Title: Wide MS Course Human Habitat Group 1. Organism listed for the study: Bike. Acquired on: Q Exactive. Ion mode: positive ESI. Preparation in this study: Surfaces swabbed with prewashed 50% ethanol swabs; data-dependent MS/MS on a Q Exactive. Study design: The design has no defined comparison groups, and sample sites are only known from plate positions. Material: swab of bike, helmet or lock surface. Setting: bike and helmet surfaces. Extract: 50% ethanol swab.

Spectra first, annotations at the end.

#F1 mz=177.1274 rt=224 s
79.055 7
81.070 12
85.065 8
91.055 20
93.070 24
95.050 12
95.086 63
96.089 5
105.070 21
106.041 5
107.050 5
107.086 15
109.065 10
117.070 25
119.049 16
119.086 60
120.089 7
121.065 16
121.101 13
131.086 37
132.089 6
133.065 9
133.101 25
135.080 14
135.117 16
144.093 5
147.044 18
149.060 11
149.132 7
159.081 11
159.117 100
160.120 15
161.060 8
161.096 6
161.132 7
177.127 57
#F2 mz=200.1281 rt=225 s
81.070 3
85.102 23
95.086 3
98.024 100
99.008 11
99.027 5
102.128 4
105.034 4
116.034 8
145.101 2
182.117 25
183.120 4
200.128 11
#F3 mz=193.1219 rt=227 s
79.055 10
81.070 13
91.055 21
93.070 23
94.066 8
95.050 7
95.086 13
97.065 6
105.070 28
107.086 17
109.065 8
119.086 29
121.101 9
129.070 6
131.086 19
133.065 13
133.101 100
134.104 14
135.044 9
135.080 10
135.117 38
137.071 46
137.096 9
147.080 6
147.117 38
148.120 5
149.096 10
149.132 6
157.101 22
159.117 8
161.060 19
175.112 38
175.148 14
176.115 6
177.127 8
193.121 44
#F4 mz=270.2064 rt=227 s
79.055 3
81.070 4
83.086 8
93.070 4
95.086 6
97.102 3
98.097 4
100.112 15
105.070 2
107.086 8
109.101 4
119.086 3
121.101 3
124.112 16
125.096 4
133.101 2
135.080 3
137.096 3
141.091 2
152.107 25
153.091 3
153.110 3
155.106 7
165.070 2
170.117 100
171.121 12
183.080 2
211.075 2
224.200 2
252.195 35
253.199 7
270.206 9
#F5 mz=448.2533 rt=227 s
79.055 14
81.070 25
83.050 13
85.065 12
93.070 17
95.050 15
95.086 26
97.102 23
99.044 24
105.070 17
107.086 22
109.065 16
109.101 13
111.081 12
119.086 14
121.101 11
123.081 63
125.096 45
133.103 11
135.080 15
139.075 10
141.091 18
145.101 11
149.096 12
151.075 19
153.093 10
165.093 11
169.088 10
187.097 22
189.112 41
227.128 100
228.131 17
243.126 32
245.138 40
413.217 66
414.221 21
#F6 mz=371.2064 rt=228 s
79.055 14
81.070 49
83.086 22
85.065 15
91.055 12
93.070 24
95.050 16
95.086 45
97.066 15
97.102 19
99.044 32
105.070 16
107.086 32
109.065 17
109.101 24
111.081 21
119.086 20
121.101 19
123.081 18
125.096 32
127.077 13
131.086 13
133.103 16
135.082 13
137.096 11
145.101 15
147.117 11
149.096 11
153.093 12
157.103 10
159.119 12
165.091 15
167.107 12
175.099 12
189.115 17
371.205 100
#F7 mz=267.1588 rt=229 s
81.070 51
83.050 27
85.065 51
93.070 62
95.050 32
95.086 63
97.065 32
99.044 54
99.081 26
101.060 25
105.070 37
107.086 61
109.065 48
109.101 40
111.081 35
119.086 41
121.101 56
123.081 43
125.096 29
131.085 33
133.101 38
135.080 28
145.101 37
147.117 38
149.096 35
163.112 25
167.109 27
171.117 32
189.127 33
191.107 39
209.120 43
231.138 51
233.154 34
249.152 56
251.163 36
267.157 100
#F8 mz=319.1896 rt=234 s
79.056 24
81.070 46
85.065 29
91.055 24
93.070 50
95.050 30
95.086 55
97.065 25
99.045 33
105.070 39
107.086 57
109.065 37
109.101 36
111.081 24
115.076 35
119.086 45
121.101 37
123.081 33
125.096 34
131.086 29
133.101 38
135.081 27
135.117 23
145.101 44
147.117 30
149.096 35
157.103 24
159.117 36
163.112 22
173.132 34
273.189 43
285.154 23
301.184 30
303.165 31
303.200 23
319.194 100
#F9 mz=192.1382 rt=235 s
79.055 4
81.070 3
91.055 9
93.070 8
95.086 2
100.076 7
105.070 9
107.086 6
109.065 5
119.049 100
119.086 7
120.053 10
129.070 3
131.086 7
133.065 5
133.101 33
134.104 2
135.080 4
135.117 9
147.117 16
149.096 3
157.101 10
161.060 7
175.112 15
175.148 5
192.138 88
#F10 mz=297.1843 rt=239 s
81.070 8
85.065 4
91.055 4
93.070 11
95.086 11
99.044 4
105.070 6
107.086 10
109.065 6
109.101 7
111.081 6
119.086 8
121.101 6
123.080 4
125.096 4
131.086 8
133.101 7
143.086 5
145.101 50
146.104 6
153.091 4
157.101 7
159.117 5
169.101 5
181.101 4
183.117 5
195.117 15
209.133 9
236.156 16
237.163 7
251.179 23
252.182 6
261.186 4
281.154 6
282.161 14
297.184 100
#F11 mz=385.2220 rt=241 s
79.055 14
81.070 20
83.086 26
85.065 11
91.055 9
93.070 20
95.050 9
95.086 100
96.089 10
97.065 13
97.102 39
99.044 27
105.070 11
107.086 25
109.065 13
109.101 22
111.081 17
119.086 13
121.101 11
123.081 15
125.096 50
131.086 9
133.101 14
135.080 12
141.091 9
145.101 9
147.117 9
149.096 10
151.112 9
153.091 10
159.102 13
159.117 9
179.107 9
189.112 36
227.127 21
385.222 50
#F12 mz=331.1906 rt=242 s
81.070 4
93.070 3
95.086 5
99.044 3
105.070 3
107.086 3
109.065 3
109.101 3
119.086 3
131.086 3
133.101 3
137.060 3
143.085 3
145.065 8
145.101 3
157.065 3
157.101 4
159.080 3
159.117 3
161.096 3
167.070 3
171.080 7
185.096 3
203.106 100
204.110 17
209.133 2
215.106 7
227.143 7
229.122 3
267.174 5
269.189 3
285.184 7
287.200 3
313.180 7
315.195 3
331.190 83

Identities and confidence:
F1 (177.1274): Ion formula C12H17O+; adduct and structure open.
F2 (200.1281): Main product ions: 182.117 C10H16NO2+, 116.034 C4H6NO3+, 102.128 C6H16N+, 99.008 C4H3O3+, 98.024 C4H4NO2+, 85.102 C6H13+. Ion formula C10H18NO3+; adduct and structure open. Estimated probability 1.00.
F3 (193.1219): Peaks explained: 175.112 C12H15O+, 147.117 C11H15+, 135.117 C10H15+. Ion formula C12H17O2+; adduct and structure open. Estimated probability 1.00.
F4 (270.2064): Ion C15H28NO3+, likely [M+H]+ of C15H27NO3; structure open.
F5 (448.2533): Ion formula C21H38NO9+; adduct and structure open.
F6 (371.2064): Best formula C19H30O7 as [M+H]+; not identified further.
F7 (267.1588): Unassigned.
F8 (319.1896): Peaks explained: 107.086 C8H11+, 95.086 C7H11+, 93.070 C7H9+, 81.070 C6H9+. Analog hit: FA 18:4;O | [M+H-H2O]+ | delta +43.9898 | +CO2. (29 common, 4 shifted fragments) That gives C19H27O4+. The scaffold is a hypothesis.
F9 (192.1382): Ion formula C12H18NO+; adduct and structure open. Class: Benzene and substituted derivatives.
F10 (297.1843): Ion formula C20H25O2+; adduct and structure open.
F11 (385.2220): Ion formula C20H33O7+; adduct and structure open. Another ion of the same compound would help confirm this. Estimated probability 0.91.
F12 (331.1906): Ion formula C20H27O4+; adduct and structure open.
